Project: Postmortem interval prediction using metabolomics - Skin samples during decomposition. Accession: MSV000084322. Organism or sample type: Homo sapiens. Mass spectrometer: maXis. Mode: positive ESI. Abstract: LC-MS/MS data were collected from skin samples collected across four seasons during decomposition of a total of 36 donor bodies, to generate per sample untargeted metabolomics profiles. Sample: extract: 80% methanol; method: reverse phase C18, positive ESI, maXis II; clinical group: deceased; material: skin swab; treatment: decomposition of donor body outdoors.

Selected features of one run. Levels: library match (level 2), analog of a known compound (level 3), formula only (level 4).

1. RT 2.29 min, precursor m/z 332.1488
strong (>30%): 149.0612 [C9H9O2+ from *CCOC(=O)c1ccccc1]
medium (5-30%): 315.1048 150.0662 148.9792 105.0343 [C7H5O+ benzoyl]
weak (<5%): 299.0833 255.1136 216.1252 [C10H18NO4+] 178.9725
Result: Diethylene glycol dibenzoate, O=C(OCCOCCOC(=O)c1ccccc1)c1ccccc1; C18H18O5, [M+NH4]+. No standard was run. Confidence 0.96.
Structure candidates for C18H18O5 [M+NH4]+, most likely first: 0.96 Diethylene glycol dibenzoate, O=C(OCCOCCOC(=O)c1ccccc1)c1ccccc1; 0.04 none of these

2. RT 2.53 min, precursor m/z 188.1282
strong (>30%): 170.1180 [C9H16NO2+ loss of H2O]
medium (5-30%): 188.1280 [C9H18NO3+ (precursor)] 170.0895 169.0853
weak (<5%): 91.0508
Result: Likely formula C9H17NO3 ([M+H]+, ion C9H18NO3+). Confidence 0.91.
Structure candidates for C9H17NO3 [M+H]+, most likely first: 0.28 Hyacinthacine A4, CC1CCC2C(O)C(O)C(CO)N12; 0.04 8-methyl-2,3,5,6,7,8a-hexahydro-1H-indolizine-1,2,8-triol, CC1(O)CCCN2CC(O)C(O)C21; 0.68 none of these

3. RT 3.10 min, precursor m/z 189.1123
strong (>30%): 189.1126 [C9H17O4+ (precursor)]
medium (5-30%): 171.1021 [C9H15O3+ loss of H2O] 125.0963 [C8H13O+ loss of CH2O2 + H2O] 97.1008 [C7H13+ loss of C2H4O4]
weak (<5%): 172.1081 171.0493 143.1042 135.0848 126.1036 125.0648 107.0758 101.0552 98.1015 93.0706 [C7H9+ loss of C2H8O4]
Result: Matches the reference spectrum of Azelaic acid. Formula C9H16O4, ion [M+H]+, structure O=C(O)CCCCCCCC(=O)O. Stereochemistry is not determined.

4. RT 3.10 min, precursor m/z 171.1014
strong (>30%): 125.0969 [C8H13O+ loss of CH2O2] 97.1020 [C7H13+ loss of C2H2O3]
medium (5-30%): 153.0898 [C9H13O2+ loss of H2O] 143.1094 126.1012 107.0859 [C8H11+ loss of CH2O2 + H2O] 83.0848 [C6H11+ loss of C3H4O3]
weak (<5%): 171.1006 [C9H15O3+ (precursor)] 135.0754 125.0422 125.0255 111.0795 101.0968 101.0595 98.1062 93.0745 81.0710
Result: The ion is C9H15O3+. Confidence 0.98.

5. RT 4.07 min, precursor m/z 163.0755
strong (>30%): 163.0750 [C10H11O2+ (precursor)] 105.0334 [C7H5O+ loss of C3H6O]
weak (<5%): 135.0443 106.0374 105.0023
Result: The ion is C10H11O2+. Confidence 1.00.
Structure candidates, most likely first: 0.38 Allyl benzoate, C=CCOC(=O)c1ccccc1 as [M+H]+; 0.11 Benzoylacetone, CC(=O)CC(=O)c1ccccc1 as [M+H]+; 0.06 3-hydroxypropyl benzoate, O=C(OCCCO)c1ccccc1 as [M+H-H2O]+; 0.45 none of these

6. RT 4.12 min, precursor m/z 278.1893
strong (>30%): 278.1901 [C20H24N+ (precursor)]
medium (5-30%): 234.1400 233.1333 [C18H17+ loss of C2H7N] 204.0859 191.0835 [C15H11+ loss of C5H13N] 179.0845 [C14H11+ loss of C6H13N] 117.0711 [C9H9+] 105.0734
weak (<5%): 259.1339 249.1089 234.1125 219.1659 218.1109 205.1021 [C16H13+ loss of C4H11N] 203.0699 193.1072 192.0722 178.0754 157.0816 155.0753 152.0609 91.0538 [C7H7+]
Result: The ion is C20H24N+. Class: Dibenzocycloheptenes. Confidence 1.00.

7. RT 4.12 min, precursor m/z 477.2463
strong (>30%): 239.1275 [C13H19O4+] 163.0754 [C10H11O2+]
medium (5-30%): 240.1307 164.0786 117.0913 [C6H13O2+] 105.0329 [C7H5O+]
Result: The ion is C26H37O8+. Class: Benzene and substituted derivatives. Confidence 0.99.

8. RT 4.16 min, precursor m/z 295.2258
strong (>30%): 277.2160 [C18H29O2+ loss of H2O]
medium (5-30%): 278.2182 259.2078 [C18H27O+ loss of 2 H2O] 189.1129 179.1434 [C12H19O+] 161.1325 [C12H17+] 151.1140 147.1182 [C11H15+] 109.1018 [C8H13+] 95.0866 [C7H11+]
weak (<5%): 241.1867 181.1306 171.1036 165.1257 [C11H17O+] 163.1100 157.1035 135.1190 123.0829 111.0833 107.0840 99.0826 93.0693 [C7H9+]
Result: The ion is C18H31O3+. Confidence 1.00.

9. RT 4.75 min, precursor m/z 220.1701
strong (>30%): 220.1689 [C14H22NO+ (precursor)] 105.0700 [C8H9+]
medium (5-30%): 137.1330 [C10H17+ loss of C4H5NO] 122.0958 [C8H12N+ loss of C6H10O]
weak (<5%): 181.0656 163.0647 147.8730 139.9059 123.1053 123.0763 122.0745 106.0730
Result: Likely formula C14H21NO ([M+H]+, ion C14H22NO+). Class: Fatty Acyls. Confidence 0.96.
Structure candidates for C14H21NO [M+H]+, most likely first: 0.13 3-methyl-N-(2-phenylethyl)pentanamide, CCC(C)CC(=O)NCCc1ccccc1; 0.09 Phenylethylamide 219.2, CCCCCC(=O)NCCc1ccccc1; 0.78 none of these

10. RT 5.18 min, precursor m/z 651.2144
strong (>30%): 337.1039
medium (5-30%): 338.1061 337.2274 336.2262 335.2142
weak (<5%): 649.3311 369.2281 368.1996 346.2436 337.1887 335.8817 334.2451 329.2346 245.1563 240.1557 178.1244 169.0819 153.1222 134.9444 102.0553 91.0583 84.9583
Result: The ion is C36H36NaO10+. Confidence 0.98.

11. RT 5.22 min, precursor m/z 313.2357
strong (>30%): 295.2247 [C18H31O3+ loss of H2O]
medium (5-30%): 296.2296 278.2184 277.2152 [C18H29O2+ loss of 2 H2O] 149.0584 [C9H9O2+] 105.0338 [C7H5O+]
weak (<5%): 295.1315 293.2177 279.2278 279.1931 278.1909 259.2114 241.1971 221.1590 189.1183 165.1249 151.1138 95.0459
Result: Likely formula C18H32O4 ([M+H]+, ion C18H33O4+). Confidence 0.96.

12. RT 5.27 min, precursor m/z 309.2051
strong (>30%): 291.1933 [C18H27O3+ loss of H2O]
medium (5-30%): 309.2066 [C18H29O4+ (precursor)] 293.1996 292.1984 274.1921 273.1886 245.1897 [C17H25O+ loss of CH2O2 + H2O] 207.1400 [C13H19O2+] 189.1281 [C13H17O+] 179.1097 165.0908 [C10H13O2+] 163.1130 [C11H15O+] 95.0852 [C7H11+] 85.0665 [C5H9O+]
weak (<5%): 275.1940 255.1800 208.1442 203.1096 179.1445 [C12H19O+] 173.0925 161.1331 [C12H17+] 149.0906
Result: Ion formula probably C18H29O4+. Confidence 0.81.

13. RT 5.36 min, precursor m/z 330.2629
strong (>30%): 295.2260 [C18H31O3+ loss of H2O + NH3] 277.2141 [C18H29O2+ loss of 2 H2O + NH3] 213.1405 173.1169 [C9H17O3+] 149.0597 [C9H9O2+]
medium (5-30%): 311.2214 296.2302 294.2124 293.1874 279.2311 278.2077 211.1389 195.1379 177.1341 155.1063 [C9H15O2+] 139.1127 [C9H15O+] 135.1200 123.1173 [C9H15+] 121.1015 [C9H13+] 109.1035 107.0880 105.0316
Result: The ion is C18H36NO4+. Confidence 0.90.

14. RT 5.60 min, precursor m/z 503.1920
strong (>30%): 149.0595 [C9H9O2+]
medium (5-30%): 337.1237 [C24H17O2+] 337.0962 294.1078 293.1002 [C15H17O6+] 194.0876 193.0888 150.0598 105.0319 [C7H5O+] 99.0434 [C5H7O2+]
weak (<5%): 501.3471 501.2845 311.1008 289.1642 287.0628 227.1328 216.1454 193.0482 [C10H9O4+] 186.0933 163.0776 121.0687 104.9841
Result: Likely formula C26H30O10 ([M+H]+, ion C26H31O10+). Confidence 0.94.
Structure candidates for C26H30O10 [M+H]+, most likely first: 0.22 O=C(CCC(=O)OCCOCCOC(=O)c1ccccc1)OCCOCCOC(=O)c1ccccc1 (in silico); 0.78 none of these

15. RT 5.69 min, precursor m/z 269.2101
strong (>30%): 251.2002 [C16H27O2+ loss of H2O] 141.0911 [C8H13O2+]
medium (5-30%): 269.2110 [C16H29O3+ (precursor)] 252.2058 251.1238 233.2098 205.1768 183.1363 [C11H19O2+ loss of C5H10O] 181.1525 181.1221 [C11H17O2+ loss of C5H12O] 142.0894 141.0501 137.1318 [C10H17+] 135.1236 135.0829 127.1146 123.1165 [C9H15+] 99.0795 [C6H11O+] 95.0863 [C7H11+] 95.0482 [C6H7O+] 93.0704 [C7H9+] 81.0718
Result: Ion formula probably C16H29O3+. Confidence 0.88.
Structure candidates for C16H28O3 [M+H]+, most likely first: 0.19 NP45, CC1(C)CCCC2(C)C1CCC(C)(O)C2CC(=O)O; 0.03 Pseudopyronine A, CCCCCCC1=C(O)CC(CCCCC)OC1=O; 0.78 none of these

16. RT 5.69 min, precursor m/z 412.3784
strong (>30%): 412.3763 [C25H50NO3+ (precursor)] 130.1230 [C7H16NO+]
weak (<5%): 265.2454 245.2311 164.1390 163.1191 131.1288 130.0903 125.0982 113.0960 [C7H13O+] 102.0514 97.0999 95.0835 93.0711
Result: The ion is C25H50NO3+. Confidence 0.96.

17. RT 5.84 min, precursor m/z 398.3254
strong (>30%): 398.3243 [C23H44NO4+ (precursor)]
medium (5-30%): 396.2770 339.2494 311.1858 239.1444 227.1285 [C12H19O4+] 148.0595 [C5H10NO4+] 85.0297 [C4H5O2+]
weak (<5%): 382.2924 [C22H40NO4+ loss of CH4] 379.3145 378.2525 361.1822 340.2533 339.1932 293.2346 242.1029 167.1450 [C11H19O+] 151.1473 [C11H19+] 144.1029 [C7H14NO2+] 129.0894 [C7H13O2+] 113.0604 [C6H9O2+] 85.0094
Result: [M+H]+ of CAR 16:1, C23H43NO4 (rule-based lipid annotation). Double-bond position and branching are not determined.

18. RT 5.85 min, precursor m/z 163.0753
strong (>30%): 163.0758 [C10H11O2+ (precursor)] 105.0342 [C7H5O+ loss of C3H6O]
weak (<5%): 145.1035 112.8847 106.9847 106.0397 105.9679 105.0744
Result: The ion is C10H11O2+. Confidence 1.00.
Structure candidates, most likely first: 0.38 Allyl benzoate, C=CCOC(=O)c1ccccc1 as [M+H]+; 0.11 Benzoylacetone, CC(=O)CC(=O)c1ccccc1 as [M+H]+; 0.06 3-hydroxypropyl benzoate, O=C(OCCCO)c1ccccc1 as [M+H-H2O]+; 0.45 none of these

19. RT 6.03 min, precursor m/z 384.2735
strong (>30%): 384.2736 [C21H38NO5+ (precursor)] 148.0605 [C5H10NO4+] 130.0501 [C5H8NO3+]
medium (5-30%): 366.2610 [C21H36NO4+ loss of H2O] 237.2190 [C16H29O+] 149.0655 102.0560 [C4H8NO2+] 84.0436 [C4H6NO+]
weak (<5%): 367.2580 238.2245 219.2081 131.0532 131.0355 103.0609
Result: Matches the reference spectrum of FA 16:1 amide of glutamic acid: C21H37NO5, ion [M+H]+. Double-bond position and branching are not determined. Compound class: N-acyl amide.

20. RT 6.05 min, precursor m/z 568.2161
strong (>30%): 341.1009 [C19H17O6+] 193.0864 [C11H13O3+] 149.0594 [C9H9O2+]
medium (5-30%): 342.1057 194.0879 150.0645 105.0344 [C7H5O+]
weak (<5%): 568.2118 [C30H34NO10+ (precursor)] 551.2026 551.1737 385.1239 359.1109 150.0372 149.0191
Result: Likely formula C30H30O10 ([M+NH4]+, ion C30H34NO10+). Confidence 0.97.
Structure candidates for C30H30O10 [M+NH4]+, most likely first: 0.15 O=C(OCCOCCOC(=O)c1ccccc1C(=O)OCCOCCOC(=O)c1ccccc1)c1ccccc1 (in silico); 0.06 O=C(OCCOCCOC(=O)c1ccc(C(=O)OCCOCCOC(=O)c2ccccc2)cc1)c1ccccc1 (in silico); 0.79 none of these

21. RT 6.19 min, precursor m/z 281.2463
strong (>30%): 263.2354 [C18H31O+ loss of H2O] 245.2253 [C18H29+ loss of 2 H2O] 179.1409 111.1186 [C8H15+] 97.1012 [C7H13+]
medium (5-30%): 281.2488 [C18H33O2+ (precursor)] 264.2480 245.1868 221.2244 [C16H29+ loss of C2H4O2] 207.1772 193.1623 189.1667 175.1360 149.1286 147.1156 [C11H15+] 137.1000 125.1244 109.1019 [C8H13+] 95.0860 [C7H11+] 85.0999 [C6H13+] 83.0850 [C6H11+] 81.0744
Result: The ion is C18H33O2+. Class: Fatty Acyls. Confidence 1.00.

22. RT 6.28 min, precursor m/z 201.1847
strong (>30%): 201.1848 [C12H25O2+ (precursor)]
medium (5-30%): 117.0925 [C6H13O2+ loss of C6H12] 103.0757 [C5H11O2+ loss of C7H14] 89.0600
weak (<5%): 188.1069 184.1682 183.1761 [C12H23O+ loss of H2O] 183.1401 181.1557 173.1610 165.1313 163.1526 147.1228 131.1035 109.0987 107.0865 [C8H11+ loss of C4H14O2] 101.0665 101.0421 99.0772 97.1058 97.0686 83.0859 [C6H11+]
Result: The ion is C12H25O2+. Confidence 0.93.

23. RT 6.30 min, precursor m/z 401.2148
strong (>30%): 299.1529 271.0828 [C12H15O7+] 215.0175 [C8H7O7+] 187.0236 [C7H7O6+] 169.0121 [C7H5O5+]
medium (5-30%): 401.2114 328.1450 327.1443 [C16H23O7+ loss of C4H10O] 300.1504 272.0891 243.0863 [C11H15O6+] 216.0205 197.0096 [C8H5O6+] 188.0267 159.0274 [C6H7O5+] 141.0191 [C6H5O4+] 123.0099
weak (<5%): 299.1067 273.0921 244.0802 225.0727 170.0146
Result: Likely formula C20H32O8 ([M+H]+, ion C20H33O8+). Class: Carboxylic acids and derivatives. Confidence 0.97.

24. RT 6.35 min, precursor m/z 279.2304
strong (>30%): 279.2300 [C18H31O2+ (precursor)] 169.1229 [C10H17O2+]
medium (5-30%): 261.2210 [C18H29O+ loss of H2O] 181.1236 [C11H17O2+ loss of C7H14] 149.0220 123.1158 [C9H15+] 109.1023 [C8H13+] 95.0853 [C7H11+] 91.0546 [C7H7+]
weak (<5%): 251.2436 237.1905 233.2305 205.0915 165.1238 149.1267 139.1150 137.1347 135.0793 [C9H11O+] 127.1116 [C8H15O+] 125.0952 [C8H13O+] 97.1015 [C7H13+] 81.0673
Result: The ion is C18H31O2+. Confidence 0.99.

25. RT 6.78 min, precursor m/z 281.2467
strong (>30%): 281.2472 [C18H33O2+ (precursor)] 263.2372 [C18H31O+ loss of H2O] 245.2265 [C18H29+ loss of 2 H2O]
medium (5-30%): 264.2409 246.2240 225.1768 199.1695 [C12H23O2+ loss of C6H10] 193.1616 189.1672 179.1389 175.1510 169.1227 [C10H17O2+] 167.1442 [C11H19O+] 165.1179 163.1483 [C12H19+] 153.1678 149.1345 125.1331 [C9H17+] 111.1163 [C8H15+] 109.1001 [C8H13+] 97.1006 [C7H13+] 95.0867 [C7H11+]
Result: The ion is C18H33O2+. Confidence 1.00.
